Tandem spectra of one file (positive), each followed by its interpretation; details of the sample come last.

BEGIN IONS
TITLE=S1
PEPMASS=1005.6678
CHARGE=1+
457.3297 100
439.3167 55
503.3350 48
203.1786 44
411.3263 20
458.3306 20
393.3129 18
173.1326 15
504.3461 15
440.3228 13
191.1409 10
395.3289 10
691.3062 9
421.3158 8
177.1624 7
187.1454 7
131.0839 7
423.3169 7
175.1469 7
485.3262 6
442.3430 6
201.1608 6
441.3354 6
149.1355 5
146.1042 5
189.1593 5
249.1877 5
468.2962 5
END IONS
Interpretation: Composition C60H93O12+; not identified further. Estimated probability 0.93. tR 5.2 min.
Peak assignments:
- m/z 504.3461 C30H48O6+•
- m/z 503.3350 C30H47O6+
- m/z 485.3262 C30H45O5+
- m/z 457.3297 C29H45O4+
- m/z 441.3354 C29H45O3+
- m/z 421.3158 C22H45O7+
- m/z 411.3263 C28H43O2+
- m/z 395.3289 C28H43O+
- m/z 393.3129 C28H41O+
- m/z 203.1786 C15H23+
- m/z 177.1624 C13H21+
- m/z 175.1469 C13H19+
- m/z 173.1326 C13H17+
Structure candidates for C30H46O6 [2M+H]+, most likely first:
- Medicagenic acid, CC1(C)CCC2(C(=O)O)CCC3(C)C(=CCC4C5(C)CC(O)C(O)C(C)(C(=O)O)C5CCC43C)C2C1 0.30
- other 0.70

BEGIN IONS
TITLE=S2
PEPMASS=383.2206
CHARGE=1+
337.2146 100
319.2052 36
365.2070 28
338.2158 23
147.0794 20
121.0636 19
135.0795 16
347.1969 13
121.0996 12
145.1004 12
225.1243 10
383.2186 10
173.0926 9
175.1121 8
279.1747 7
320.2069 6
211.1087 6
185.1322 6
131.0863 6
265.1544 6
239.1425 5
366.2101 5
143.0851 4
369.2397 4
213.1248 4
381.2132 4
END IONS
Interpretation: Composition C24H31O4+; not identified further. Likely class: Steroids and steroid derivatives. Estimated probability 0.98. tR 4.5 min.
Peak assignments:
- m/z 337.2146 C23H29O2+ (CH2O2 lost)
- m/z 319.2052 C23H27O+ (CH2O2 + H2O lost)
- m/z 279.1747 C20H23O+
- m/z 239.1425 C17H19O+
- m/z 185.1322 C14H17+
- m/z 175.1121 C12H15O+
- m/z 147.0794 C10H11O+
- m/z 145.1004 C11H13+
- m/z 143.0851 C11H11+
- m/z 135.0795 C9H11O+
- m/z 131.0863 C10H11+
- m/z 121.0636 C8H9O+
Structure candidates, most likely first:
- CC(C=CC(=O)O)C1CCC2C3C(O)CC4=CC(=O)C=CC4(C)C3CC(O)C12C as [M+H-H2O]+ 0.10
- CC(C=CC(=O)O)C1CCC2C3CCC4=CC(=O)C=CC4(C)C3CC(=O)C12C as [M+H]+ (in silico) 0.09
- other 0.81

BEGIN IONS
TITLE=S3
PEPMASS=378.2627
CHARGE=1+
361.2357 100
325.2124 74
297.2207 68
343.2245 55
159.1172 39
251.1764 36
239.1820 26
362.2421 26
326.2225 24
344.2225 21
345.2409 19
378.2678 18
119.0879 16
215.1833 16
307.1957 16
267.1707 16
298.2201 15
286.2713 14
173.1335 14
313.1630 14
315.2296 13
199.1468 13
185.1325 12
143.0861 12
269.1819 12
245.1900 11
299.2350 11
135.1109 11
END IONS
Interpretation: Composition C22H36NO4+; not identified further. Estimated probability 0.98. tR 4.9 min.
Peak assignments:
- m/z 362.2421 C22H34O4+•
- m/z 361.2357 C22H33O4+ (NH3 lost)
- m/z 344.2225 C21H30NO3+ (CH6O lost)
- m/z 343.2245 C22H31O3+ (H2O + NH3 lost)
- m/z 326.2225 C22H30O2+•
- m/z 315.2296 C21H31O2+ (CH5NO2 lost)
- m/z 299.2350 C21H31O+ (CH5NO3 lost)
- m/z 297.2207 C21H29O+ (CH7NO3 lost)
- m/z 245.1900 C17H25O+
- m/z 199.1468 C15H19+
- m/z 185.1325 C14H17+
- m/z 159.1172 C12H15+
- m/z 143.0861 C11H11+

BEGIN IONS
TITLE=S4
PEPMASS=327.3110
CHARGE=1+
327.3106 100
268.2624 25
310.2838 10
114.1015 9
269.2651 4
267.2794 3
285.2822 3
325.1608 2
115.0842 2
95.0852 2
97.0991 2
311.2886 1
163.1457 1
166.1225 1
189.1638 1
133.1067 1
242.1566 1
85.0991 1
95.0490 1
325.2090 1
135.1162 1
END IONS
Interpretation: C18H39N4O+; most likely C18H38N4O as [M+H]+. No structure assigned. Estimated probability 0.94. tR 5.2 min.
Peak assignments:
- m/z 327.3106 C18H39N4O+ precursor
- m/z 310.2838 C18H36N3O+ (NH3 lost)
- m/z 268.2624 C17H34NO+ (CH5N3 lost)
- m/z 267.2794 C17H35N2+ (CH4N2O lost)
- m/z 166.1225 C10H16NO+
- m/z 135.1162 C10H15+
- m/z 114.1015 C5H12N3+
- m/z 95.0852 C7H11+
- m/z 95.0490 C6H7O+
Structure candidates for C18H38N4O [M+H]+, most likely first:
- N-[4-(diaminomethylideneamino)butyl]tridecanamide, CCCCCCCCCCCCC(=O)NCCCCNC(=N)N (in silico) 0.14
- other 0.86

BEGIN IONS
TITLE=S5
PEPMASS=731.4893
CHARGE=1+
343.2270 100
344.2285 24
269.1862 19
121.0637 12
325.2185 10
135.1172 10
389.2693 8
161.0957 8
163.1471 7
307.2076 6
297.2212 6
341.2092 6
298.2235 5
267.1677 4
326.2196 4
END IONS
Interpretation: Composition C34H71N2O14+; not identified further. This ion alone may not settle the call. Estimated probability 0.91. tR 5.0 min.
Peak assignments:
- m/z 389.2693 C24H37O4+
- m/z 343.2270 C22H31O3+
- m/z 341.2092 C22H29O3+
- m/z 297.2212 C21H29O+
- m/z 269.1862 C14H25N2O3+
- m/z 163.1471 C12H19+
- m/z 161.0957 C11H13O+
- m/z 135.1172 C10H15+
- m/z 121.0637 C8H9O+

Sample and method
Sample origin: Homo sapiens
MS platform: maXis
Study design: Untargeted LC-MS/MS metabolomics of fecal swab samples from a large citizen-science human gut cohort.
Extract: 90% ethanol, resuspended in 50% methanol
Material: feces
Study: AmericanGut3K dataset
